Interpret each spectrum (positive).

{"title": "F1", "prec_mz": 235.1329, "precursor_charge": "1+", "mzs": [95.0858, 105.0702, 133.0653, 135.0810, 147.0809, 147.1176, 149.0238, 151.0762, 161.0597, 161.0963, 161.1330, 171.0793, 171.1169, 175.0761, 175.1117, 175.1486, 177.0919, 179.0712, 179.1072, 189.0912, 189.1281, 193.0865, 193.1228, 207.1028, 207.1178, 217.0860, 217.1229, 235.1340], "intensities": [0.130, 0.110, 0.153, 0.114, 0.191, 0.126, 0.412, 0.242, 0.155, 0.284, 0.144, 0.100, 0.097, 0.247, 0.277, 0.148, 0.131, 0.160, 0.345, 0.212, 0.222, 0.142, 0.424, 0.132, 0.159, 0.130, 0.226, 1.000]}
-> The ion is C14H19O3+. Estimated probability 1.00. Retention time: 0.2 min.
Annotated peaks: 235.1340 C14H19O3+ (precursor); 217.1229 C14H17O2+ (H2O lost); 193.1228 C12H17O2+ (C2H2O lost); 193.0865 C11H13O3+ (C3H6 lost); 189.1281 C13H17O+ (CH2O2 lost); 189.0912 C12H13O2+ (C2H6O lost); 179.1072 C11H15O2+ (C3H4O lost); 175.1117 C12H15O+ (C2H4O2 lost); 175.0761 C11H11O2+ (C3H8O lost); 171.1169 C13H15+ (CH2O2 + H2O lost); 161.1330 C12H17+ (C2H2O3 lost); 161.0963 C11H13O+ (C3H6O2 lost); 161.0597 C10H9O2+ (C4H10O lost); 151.0762 C9H11O2+ (C5H8O lost); 149.0238 C8H5O3+ (C6H14 lost); 147.1176 C11H15+ (C3H4O3 lost); 147.0809 C10H11O+ (C4H8O2 lost); 135.0810 C9H11O+; 133.0653 C9H9O+; 105.0702 C8H9+; 95.0858 C7H11+

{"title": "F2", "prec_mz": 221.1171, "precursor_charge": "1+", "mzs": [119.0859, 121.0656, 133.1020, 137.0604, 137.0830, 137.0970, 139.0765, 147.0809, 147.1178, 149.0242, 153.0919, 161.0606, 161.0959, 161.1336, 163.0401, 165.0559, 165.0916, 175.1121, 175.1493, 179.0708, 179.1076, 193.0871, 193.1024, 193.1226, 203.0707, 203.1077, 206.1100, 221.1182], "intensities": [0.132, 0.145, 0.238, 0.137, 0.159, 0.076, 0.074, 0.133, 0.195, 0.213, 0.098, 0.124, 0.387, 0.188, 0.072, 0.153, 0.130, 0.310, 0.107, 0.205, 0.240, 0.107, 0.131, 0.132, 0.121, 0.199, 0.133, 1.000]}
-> The ion is C13H17O3+. Estimated probability 1.00. Retention time: 0.3 min.
Annotated peaks: 221.1182 C13H17O3+ (precursor); 193.1226 C12H17O2+ (CO lost); 179.0708 C10H11O3+ (C3H6 lost); 175.1121 C12H15O+ (CH2O2 lost); 165.0916 C10H13O2+ (C3H4O lost); 161.0959 C11H13O+ (C2H4O2 lost); 161.0606 C10H9O2+ (C3H8O lost); 153.0919 C9H13O2+ (C4H4O lost); 149.0242 C8H5O3+ (C5H12 lost); 147.0809 C10H11O+ (C3H6O2 lost); 137.0970 C9H13O+ (C4H4O2 lost); 137.0604 C8H9O2+ (C5H8O lost); 133.1020 C10H13+ (C3H4O3 lost); 121.0656 C8H9O+; 119.0859 C9H11+

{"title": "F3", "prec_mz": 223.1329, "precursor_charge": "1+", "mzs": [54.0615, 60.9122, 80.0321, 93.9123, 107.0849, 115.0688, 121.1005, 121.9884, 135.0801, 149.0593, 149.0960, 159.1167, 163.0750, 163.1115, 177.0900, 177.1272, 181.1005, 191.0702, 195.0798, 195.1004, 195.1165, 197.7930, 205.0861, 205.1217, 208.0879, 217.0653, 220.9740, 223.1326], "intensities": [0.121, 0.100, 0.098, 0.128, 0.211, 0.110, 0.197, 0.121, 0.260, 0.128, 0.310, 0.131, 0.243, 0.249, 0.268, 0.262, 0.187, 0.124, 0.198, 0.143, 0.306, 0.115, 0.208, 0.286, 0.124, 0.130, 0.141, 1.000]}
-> The ion is C13H19O3+. Estimated probability 0.99. Retention time: 0.3 min.
Annotated peaks: 223.1326 C13H19O3+ (precursor); 205.1217 C13H17O2+ (H2O lost); 177.1272 C12H17O+ (CH2O2 lost); 177.0900 C11H13O2+ (C2H6O lost); 163.1115 C11H15O+ (C2H4O2 lost); 163.0750 C10H11O2+ (C3H8O lost); 159.1167 C12H15+ (CH2O2 + H2O lost); 149.0960 C10H13O+ (C3H6O2 lost); 149.0593 C9H9O2+ (C4H10O lost); 135.0801 C9H11O+ (C4H8O2 lost); 121.1005 C9H13+; 107.0849 C8H11+
Chance of each structure for C13H18O3 [M+H]+: 0.14 CCOC(=O)C1C(=O)C=C2CC(C)(C)CC21; 0.86 not listed

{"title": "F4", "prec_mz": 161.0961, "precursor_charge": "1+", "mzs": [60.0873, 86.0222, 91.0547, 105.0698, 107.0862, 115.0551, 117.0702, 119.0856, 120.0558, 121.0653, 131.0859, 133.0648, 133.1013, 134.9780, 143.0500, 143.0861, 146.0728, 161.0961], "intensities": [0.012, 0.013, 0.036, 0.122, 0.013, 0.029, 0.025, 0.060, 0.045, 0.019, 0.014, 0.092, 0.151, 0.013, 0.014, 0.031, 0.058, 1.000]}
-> The ion is C11H13O+. Estimated probability 1.00. Retention time: 0.3 min.
Annotated peaks: 161.0961 C11H13O+ (precursor); 146.0728 C10H10O+•; 143.0861 C11H11+ (H2O lost); 133.1013 C10H13+ (CO lost); 133.0648 C9H9O+ (C2H4 lost); 131.0859 C10H11+ (CH2O lost); 121.0653 C8H9O+ (C3H4 lost); 119.0856 C9H11+ (C2H2O lost); 117.0702 C9H9+ (C2H4O lost); 115.0551 C9H7+ (C2H6O lost); 107.0862 C8H11+ (C3H2O lost); 105.0698 C8H9+ (C3H4O lost); 91.0547 C7H7+ (C4H6O lost)

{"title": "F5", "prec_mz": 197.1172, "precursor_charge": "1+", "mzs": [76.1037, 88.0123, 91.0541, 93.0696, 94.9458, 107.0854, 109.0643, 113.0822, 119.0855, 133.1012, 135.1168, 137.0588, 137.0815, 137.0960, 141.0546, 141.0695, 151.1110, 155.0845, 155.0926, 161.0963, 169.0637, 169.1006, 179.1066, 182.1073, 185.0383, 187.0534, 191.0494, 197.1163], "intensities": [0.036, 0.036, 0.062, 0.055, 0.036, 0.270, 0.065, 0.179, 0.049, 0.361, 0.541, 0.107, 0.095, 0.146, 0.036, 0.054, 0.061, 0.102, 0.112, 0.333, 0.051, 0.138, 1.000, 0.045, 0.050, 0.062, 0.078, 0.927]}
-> Formula C11H16O3, ion [M+H]+. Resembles Loliolide (C1=C2C(C)(C)CC(O)CC2(C)OC1=O) but not peak for peak; possibly an isomer. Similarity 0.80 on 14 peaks. Retention time: 0.5 min.
Annotated peaks: 197.1163 C11H17O3+ (precursor); 179.1066 C11H15O2+ (H2O lost); 161.0963 C11H13O+ (2 H2O lost); 151.1110 C10H15O+ (CH2O2 lost); 137.0960 C9H13O+ (C2H4O2 lost); 137.0588 C8H9O2+ (C3H8O lost); 135.1168 C10H15+ (CH2O3 lost); 133.1012 C10H13+ (CH2O2 + H2O lost); 119.0855 C9H11+ (C2H6O3 lost); 109.0643 C7H9O+ (C4H8O2 lost); 107.0854 C8H11+ (C3H6O3 lost); 93.0696 C7H9+; 91.0541 C7H7+

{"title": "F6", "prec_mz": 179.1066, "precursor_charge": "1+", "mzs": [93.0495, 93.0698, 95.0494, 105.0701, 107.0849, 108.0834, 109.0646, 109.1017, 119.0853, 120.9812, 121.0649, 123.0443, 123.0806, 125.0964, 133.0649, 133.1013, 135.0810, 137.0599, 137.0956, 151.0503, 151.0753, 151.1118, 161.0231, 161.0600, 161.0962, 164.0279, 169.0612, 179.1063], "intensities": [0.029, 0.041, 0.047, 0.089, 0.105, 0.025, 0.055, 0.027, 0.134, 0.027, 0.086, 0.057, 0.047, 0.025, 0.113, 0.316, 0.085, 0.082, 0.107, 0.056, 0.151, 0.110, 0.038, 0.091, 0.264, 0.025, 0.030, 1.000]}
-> The ion is C11H15O2+. Estimated probability 1.00. Retention time: 0.6 min.
Annotated peaks: 179.1063 C11H15O2+ (precursor); 161.0962 C11H13O+ (H2O lost); 151.1118 C10H15O+ (CO lost); 151.0753 C9H11O2+ (C2H4 lost); 137.0956 C9H13O+ (C2H2O lost); 137.0599 C8H9O2+ (C3H6 lost); 135.0810 C9H11O+ (C2H4O lost); 133.1013 C10H13+ (CH2O2 lost); 133.0649 C9H9O+ (C2H6O lost); 125.0964 C8H13O+ (C3H2O lost); 123.0806 C8H11O+ (C3H4O lost); 123.0443 C7H7O2+ (C4H8 lost); 121.0649 C8H9O+ (C3H6O lost); 119.0853 C9H11+ (C2H4O2 lost); 109.1017 C8H13+ (C3H2O2 lost); 109.0646 C7H9O+ (C4H6O lost); 107.0849 C8H11+ (C3H4O2 lost); 105.0701 C8H9+ (C3H6O2 lost); 95.0494 C6H7O+ (C5H8O lost); 93.0698 C7H9+ (C4H6O2 lost)

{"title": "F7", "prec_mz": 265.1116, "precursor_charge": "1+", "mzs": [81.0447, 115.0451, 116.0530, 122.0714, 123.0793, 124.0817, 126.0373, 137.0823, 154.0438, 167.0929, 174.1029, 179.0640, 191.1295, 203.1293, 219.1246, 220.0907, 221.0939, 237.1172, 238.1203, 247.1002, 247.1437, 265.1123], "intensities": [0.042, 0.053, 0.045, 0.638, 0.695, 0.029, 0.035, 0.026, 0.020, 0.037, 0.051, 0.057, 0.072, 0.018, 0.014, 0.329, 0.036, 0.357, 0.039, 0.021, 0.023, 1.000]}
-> The ion is C12H17N4OS+. Estimated probability 0.93. Retention time: 0.8 min.
Annotated peaks: 265.1123 C12H17N4OS+ (precursor); 237.1172 C11H17N4S+ (CO lost); 220.0907 C11H14N3S+ (CH3NO lost); 191.1295 C10H15N4+ (C2H2OS lost); 179.0640 C9H11N2S+ (C3H6N2O lost); 174.1029 C10H12N3+ (C2H5NOS lost); 167.0929 C7H11N4O+ (C5H6S lost); 126.0373 C6H8NS+; 123.0793 C6H9N3+•; 122.0714 C6H8N3+; 116.0530 C5H10NS+; 81.0447 C4H5N2+

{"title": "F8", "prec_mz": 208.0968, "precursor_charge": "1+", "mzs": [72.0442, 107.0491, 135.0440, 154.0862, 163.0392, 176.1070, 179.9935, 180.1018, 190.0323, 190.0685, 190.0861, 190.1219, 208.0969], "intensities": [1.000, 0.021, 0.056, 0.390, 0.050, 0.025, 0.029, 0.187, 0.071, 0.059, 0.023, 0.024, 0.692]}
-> The ion is C11H14NO3+. Estimated probability 1.00. Retention time: 1.0 min.
Annotated peaks: 208.0969 C11H14NO3+ (precursor); 180.1018 C10H14NO2+ (CO lost); 163.0392 C9H7O3+ (C2H7N lost); 154.0862 C8H12NO2+ (C3H2O lost); 135.0440 C8H7O2+ (C3H7NO lost); 72.0442 C3H6NO+

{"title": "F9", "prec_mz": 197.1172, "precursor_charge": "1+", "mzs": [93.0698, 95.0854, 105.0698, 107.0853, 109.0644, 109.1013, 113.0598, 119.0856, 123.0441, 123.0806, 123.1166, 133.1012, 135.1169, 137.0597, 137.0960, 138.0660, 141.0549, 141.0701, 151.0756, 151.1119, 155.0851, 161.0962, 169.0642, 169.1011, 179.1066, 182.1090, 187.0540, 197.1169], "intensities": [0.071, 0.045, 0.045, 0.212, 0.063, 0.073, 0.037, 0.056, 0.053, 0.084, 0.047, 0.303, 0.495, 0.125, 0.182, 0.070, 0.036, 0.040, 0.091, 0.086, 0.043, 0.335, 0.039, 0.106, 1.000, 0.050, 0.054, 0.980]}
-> Putatively Loliolide (C11H16O3, [M+H]+): O=C1C=C2C(C)(C)CC(O)CC2(C)O1 A positional isomer or stereoisomer could give the same spectrum. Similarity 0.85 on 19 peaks. Retention time: 1.0 min.
Annotated peaks: 197.1169 C11H17O3+ (precursor); 179.1066 C11H15O2+ (H2O lost); 161.0962 C11H13O+ (2 H2O lost); 151.1119 C10H15O+ (CH2O2 lost); 151.0756 C9H11O2+ (C2H6O lost); 137.0960 C9H13O+ (C2H4O2 lost); 137.0597 C8H9O2+ (C3H8O lost); 135.1169 C10H15+ (CH2O3 lost); 133.1012 C10H13+ (CH2O2 + H2O lost); 123.1166 C9H15+ (C2H2O3 lost); 123.0806 C8H11O+ (C3H6O2 lost); 123.0441 C7H7O2+ (C4H10O lost); 119.0856 C9H11+ (C2H6O3 lost); 113.0598 C6H9O2+ (C5H8O lost); 109.1013 C8H13+ (C3H4O3 lost); 109.0644 C7H9O+ (C4H8O2 lost); 107.0853 C8H11+ (C3H6O3 lost); 105.0698 C8H9+ (C3H8O3 lost); 95.0854 C7H11+; 93.0698 C7H9+

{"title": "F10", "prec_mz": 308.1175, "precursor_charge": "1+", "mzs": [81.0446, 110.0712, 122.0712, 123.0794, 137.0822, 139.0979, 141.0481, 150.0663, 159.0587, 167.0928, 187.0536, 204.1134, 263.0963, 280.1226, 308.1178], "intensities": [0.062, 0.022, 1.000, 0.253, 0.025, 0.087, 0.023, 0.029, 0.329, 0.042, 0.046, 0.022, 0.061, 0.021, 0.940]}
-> The ion is C13H18N5O2S+. Estimated probability 0.91. Retention time: 1.2 min.
Annotated peaks: 308.1178 C13H18N5O2S+ (precursor); 263.0963 C12H15N4OS+ (CH3NO lost); 187.0536 C7H11N2O2S+; 167.0928 C7H11N4O+; 159.0587 C6H11N2OS+; 139.0979 C6H11N4+; 122.0712 C6H8N3+; 81.0446 C4H5N2+

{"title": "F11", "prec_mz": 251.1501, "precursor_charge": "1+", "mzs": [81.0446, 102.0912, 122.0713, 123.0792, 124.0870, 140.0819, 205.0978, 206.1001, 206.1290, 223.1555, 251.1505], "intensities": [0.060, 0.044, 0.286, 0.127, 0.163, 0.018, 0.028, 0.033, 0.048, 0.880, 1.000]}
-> C12H19N4O2+; most likely C12H18N4O2 as [M+H]+. No structure assigned. Estimated probability 0.78. Retention time: 1.2 min.
Annotated peaks: 251.1505 C12H19N4O2+ (precursor); 223.1555 C11H19N4O+ (CO lost); 206.1290 C11H16N3O+ (CH3NO lost); 124.0870 C6H10N3+; 123.0792 C6H9N3+•; 122.0713 C6H8N3+; 102.0912 C5H12NO+; 81.0446 C4H5N2+
Chance of each structure for C12H18N4O2 [M+H]+: 0.30 CC(=CCCO)N(C=O)Cc1cnc(C)nc1N; 0.06 CCC(=O)C(C)N(C=O)Cc1cnc(C)nc1N (in silico); 0.64 not listed

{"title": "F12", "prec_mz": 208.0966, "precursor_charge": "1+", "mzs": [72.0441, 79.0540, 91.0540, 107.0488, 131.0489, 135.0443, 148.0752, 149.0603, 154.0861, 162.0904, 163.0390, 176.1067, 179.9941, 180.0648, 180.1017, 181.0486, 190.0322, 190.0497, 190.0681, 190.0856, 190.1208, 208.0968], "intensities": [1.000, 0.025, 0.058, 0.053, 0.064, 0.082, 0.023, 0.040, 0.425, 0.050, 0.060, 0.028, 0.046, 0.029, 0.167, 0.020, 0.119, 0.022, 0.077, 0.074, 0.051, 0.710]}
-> The ion is C11H14NO3+. Estimated probability 1.00. Retention time: 1.4 min.
Annotated peaks: 208.0968 C11H14NO3+ (precursor); 190.0856 C11H12NO2+ (H2O lost); 180.1017 C10H14NO2+ (CO lost); 163.0390 C9H7O3+ (C2H7N lost); 162.0904 C10H12NO+ (CH2O2 lost); 154.0861 C8H12NO2+ (C3H2O lost); 135.0443 C8H7O2+ (C3H7NO lost); 131.0489 C9H7O+ (C2H7NO2 lost); 107.0488 C7H7O+; 91.0540 C7H7+; 72.0441 C3H6NO+

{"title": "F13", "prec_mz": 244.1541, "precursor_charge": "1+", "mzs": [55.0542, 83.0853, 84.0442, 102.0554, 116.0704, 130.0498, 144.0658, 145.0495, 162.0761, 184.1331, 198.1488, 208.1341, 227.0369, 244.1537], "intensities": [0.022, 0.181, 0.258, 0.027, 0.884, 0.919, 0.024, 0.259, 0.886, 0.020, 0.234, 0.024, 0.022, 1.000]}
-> The ion is C12H22NO4+. Estimated probability 1.00. Retention time: 1.5 min.
Annotated peaks: 244.1537 C12H22NO4+ (precursor); 198.1488 C11H20NO2+ (CH2O2 lost); 162.0761 C6H12NO4+ (C6H10 lost); 145.0495 C6H9O4+ (C6H13N lost); 130.0498 C5H8NO3+; 116.0704 C5H10NO2+; 84.0442 C4H6NO+; 83.0853 C6H11+

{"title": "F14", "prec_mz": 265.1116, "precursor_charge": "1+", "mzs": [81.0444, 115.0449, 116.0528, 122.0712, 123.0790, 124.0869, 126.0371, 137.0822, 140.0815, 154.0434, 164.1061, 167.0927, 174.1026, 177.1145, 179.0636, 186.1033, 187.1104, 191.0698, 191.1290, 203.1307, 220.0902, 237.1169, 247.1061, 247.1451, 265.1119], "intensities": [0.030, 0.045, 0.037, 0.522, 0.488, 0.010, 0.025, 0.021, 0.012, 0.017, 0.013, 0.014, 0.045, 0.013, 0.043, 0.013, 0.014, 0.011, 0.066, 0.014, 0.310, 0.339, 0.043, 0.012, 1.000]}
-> The ion is C12H17N4OS+. Estimated probability 0.93. Retention time: 1.5 min.
Annotated peaks: 265.1119 C12H17N4OS+ (precursor); 237.1169 C11H17N4S+ (CO lost); 220.0902 C11H14N3S+ (CH3NO lost); 191.1290 C10H15N4+ (C2H2OS lost); 179.0636 C9H11N2S+ (C3H6N2O lost); 174.1026 C10H12N3+ (C2H5NOS lost); 137.0822 C6H9N4+; 126.0371 C6H8NS+; 123.0790 C6H9N3+•; 122.0712 C6H8N3+; 116.0528 C5H10NS+; 81.0444 C4H5N2+

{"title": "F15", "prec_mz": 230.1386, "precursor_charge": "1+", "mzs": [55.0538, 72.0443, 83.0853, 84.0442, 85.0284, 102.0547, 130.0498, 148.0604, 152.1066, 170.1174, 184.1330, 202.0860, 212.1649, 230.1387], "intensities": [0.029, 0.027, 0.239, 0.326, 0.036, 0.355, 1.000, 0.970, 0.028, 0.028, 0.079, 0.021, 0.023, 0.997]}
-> C11H19NO4, [M+H]+, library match (level 2). SMILES O=C(O)CCC(NC1CCCCC1)C(=O)O. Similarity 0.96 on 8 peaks. Retention time: 1.6 min.
Annotated peaks: 230.1387 C11H20NO4+ (precursor); 184.1330 C10H18NO2+ (CH2O2 lost); 148.0604 C5H10NO4+ (C6H10 lost); 130.0498 C5H8NO3+; 102.0547 C4H8NO2+; 84.0442 C4H6NO+; 83.0853 C6H11+; 55.0538 C4H7+

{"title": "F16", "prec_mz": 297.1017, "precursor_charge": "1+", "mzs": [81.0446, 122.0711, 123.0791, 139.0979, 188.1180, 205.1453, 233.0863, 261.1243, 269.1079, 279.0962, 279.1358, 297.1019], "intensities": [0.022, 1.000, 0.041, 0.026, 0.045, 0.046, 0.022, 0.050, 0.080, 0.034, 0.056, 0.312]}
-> The ion is C12H17N4O3S+. Estimated probability 0.98. Retention time: 1.9 min.
Annotated peaks: 297.1019 C12H17N4O3S+ (precursor); 205.1453 C11H17N4+ (CO3S lost); 188.1180 C11H14N3+; 122.0711 C6H8N3+

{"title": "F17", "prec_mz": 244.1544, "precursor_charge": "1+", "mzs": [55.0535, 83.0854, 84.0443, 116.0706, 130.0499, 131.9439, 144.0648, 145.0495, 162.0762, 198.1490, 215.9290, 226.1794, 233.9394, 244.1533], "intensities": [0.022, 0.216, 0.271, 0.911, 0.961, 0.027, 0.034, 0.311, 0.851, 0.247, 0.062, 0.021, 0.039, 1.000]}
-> The ion is C12H22NO4+. Estimated probability 1.00. Retention time: 2.0 min.
Annotated peaks: 244.1533 C12H22NO4+ (precursor); 198.1490 C11H20NO2+ (CH2O2 lost); 162.0762 C6H12NO4+ (C6H10 lost); 145.0495 C6H9O4+ (C6H13N lost); 130.0499 C5H8NO3+; 116.0706 C5H10NO2+; 84.0443 C4H6NO+; 83.0854 C6H11+

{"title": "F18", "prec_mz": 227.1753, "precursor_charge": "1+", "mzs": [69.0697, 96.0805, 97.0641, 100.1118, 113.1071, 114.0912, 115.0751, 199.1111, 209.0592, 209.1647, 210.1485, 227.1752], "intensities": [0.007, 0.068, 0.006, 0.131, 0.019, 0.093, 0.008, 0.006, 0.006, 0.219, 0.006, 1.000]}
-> The ion is C12H23N2O2+. Estimated probability 0.99. Retention time: 2.2 min.
Annotated peaks: 227.1752 C12H23N2O2+ (precursor); 209.1647 C12H21N2O+ (H2O lost); 114.0912 C6H12NO+; 113.1071 C6H13N2+; 100.1118 C6H14N+; 96.0805 C6H10N+

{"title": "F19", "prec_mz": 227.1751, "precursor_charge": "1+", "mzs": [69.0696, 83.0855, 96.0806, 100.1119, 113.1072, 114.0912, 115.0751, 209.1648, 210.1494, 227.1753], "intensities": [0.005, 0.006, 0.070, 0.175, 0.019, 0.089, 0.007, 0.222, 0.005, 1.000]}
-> The ion is C12H23N2O2+. Estimated probability 0.99. Retention time: 2.8 min.
Annotated peaks: 227.1753 C12H23N2O2+ (precursor); 209.1648 C12H21N2O+ (H2O lost); 114.0912 C6H12NO+; 113.1072 C6H13N2+; 100.1119 C6H14N+; 96.0806 C6H10N+

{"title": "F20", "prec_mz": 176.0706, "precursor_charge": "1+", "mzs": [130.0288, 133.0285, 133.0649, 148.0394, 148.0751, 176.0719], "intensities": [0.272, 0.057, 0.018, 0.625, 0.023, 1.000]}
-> The ion is C10H10NO2+. Estimated probability 1.00. Retention time: 3.3 min.
Annotated peaks: 176.0719 C10H10NO2+ (precursor); 148.0394 C8H6NO2+ (C2H4 lost); 133.0285 C8H5O2+ (C2H5N lost)

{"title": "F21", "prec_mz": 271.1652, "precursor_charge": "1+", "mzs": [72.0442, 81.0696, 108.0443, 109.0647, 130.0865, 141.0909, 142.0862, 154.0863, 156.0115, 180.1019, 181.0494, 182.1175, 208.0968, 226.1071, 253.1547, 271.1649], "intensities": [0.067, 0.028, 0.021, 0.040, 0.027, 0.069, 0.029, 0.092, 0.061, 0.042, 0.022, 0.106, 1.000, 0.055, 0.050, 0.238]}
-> C13H23N2O4+; most likely C13H22N2O4 as [M+H]+. No structure assigned. Estimated probability 0.73. Retention time: 3.4 min.
Annotated peaks: 271.1649 C13H23N2O4+ (precursor); 253.1547 C13H21N2O3+ (H2O lost); 226.1071 C11H16NO4+ (C2H7N lost); 208.0968 C11H14NO3+ (C2H9NO lost); 182.1175 C10H16NO2+ (C3H7NO2 lost); 180.1019 C10H14NO2+ (C3H9NO2 lost); 154.0863 C8H12NO2+; 141.0909 C8H13O2+; 72.0442 C3H6NO+

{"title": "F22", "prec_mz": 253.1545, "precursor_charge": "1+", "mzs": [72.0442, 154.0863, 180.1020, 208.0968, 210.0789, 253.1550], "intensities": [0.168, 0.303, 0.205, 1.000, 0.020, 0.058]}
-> C13H21N2O3+; most likely C13H20N2O3 as [M+H]+. No structure assigned. Estimated probability 0.76. Retention time: 3.5 min.
Annotated peaks: 253.1550 C13H21N2O3+ (precursor); 208.0968 C11H14NO3+ (C2H7N lost); 180.1020 C10H14NO2+ (C3H7NO lost); 154.0863 C8H12NO2+ (C5H9NO lost); 72.0442 C3H6NO+
Chance of each structure for C13H20N2O3 [M+H]+: 0.06 COc1ccc(OC(=O)N(C)C)c(CN(C)C)c1; 0.04 COc1ccc(CN(C)C)c(OC(=O)N(C)C)c1; 0.90 not listed

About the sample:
Source given for the study: environmental samples
MS platform: Q Exactive
Study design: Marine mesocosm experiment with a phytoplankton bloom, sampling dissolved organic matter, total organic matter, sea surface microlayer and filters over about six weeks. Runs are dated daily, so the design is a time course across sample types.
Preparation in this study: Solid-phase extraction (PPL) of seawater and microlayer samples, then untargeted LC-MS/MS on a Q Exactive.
Material: total organic matter
Extract: solid-phase extraction (PPL)
Setting: seaspray mesocosm
Title: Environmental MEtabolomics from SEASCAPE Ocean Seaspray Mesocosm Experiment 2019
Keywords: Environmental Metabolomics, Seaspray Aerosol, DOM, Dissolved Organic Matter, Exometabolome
